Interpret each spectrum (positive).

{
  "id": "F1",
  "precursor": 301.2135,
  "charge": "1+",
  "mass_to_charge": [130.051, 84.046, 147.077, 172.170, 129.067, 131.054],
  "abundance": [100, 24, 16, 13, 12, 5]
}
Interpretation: Putatively Gln-C10:0 (C15H28N2O4, [M+H]+): CCCCCCCCCC(=O)NC(CCC(N)=O)C(=O)O. Observed at 319 s.
Assigned peaks: 84.046: C4H6NO+; 129.067: C5H9N2O2+; 130.051: C5H8NO3+; 147.077: C5H11N2O3+; 172.170: C10H22NO+

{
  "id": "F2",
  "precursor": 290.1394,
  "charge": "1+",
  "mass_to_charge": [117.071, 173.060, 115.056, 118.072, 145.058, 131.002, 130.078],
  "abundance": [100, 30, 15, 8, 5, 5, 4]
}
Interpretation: The ion is C16H20NO4+. Observed at 332 s.
Assigned peaks: 115.056: C9H7+; 117.071: C9H9+

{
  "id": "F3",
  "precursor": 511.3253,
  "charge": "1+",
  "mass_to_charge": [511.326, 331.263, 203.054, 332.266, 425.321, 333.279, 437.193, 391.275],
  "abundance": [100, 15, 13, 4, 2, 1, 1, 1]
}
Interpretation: C26H48NaO8+; most likely C26H48O8 as [M+Na]+. No structure assigned. Observed at 326 s.
Assigned peaks: 203.054: C6H12NaO6+; 331.263: C20H36NaO2+; 333.279: C20H38NaO2+; 511.326: C26H48NaO8+ precursor

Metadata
Source given for the study: food metagenome
MS platform: maXis
Food category: beverage_alcoholic
Material: beverage
Method: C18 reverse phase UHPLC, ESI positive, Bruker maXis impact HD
Extract: ethanol-water (9:1)
Setting: liquid
Data set: GFOP - Food - Beverage - Data set 1
Repository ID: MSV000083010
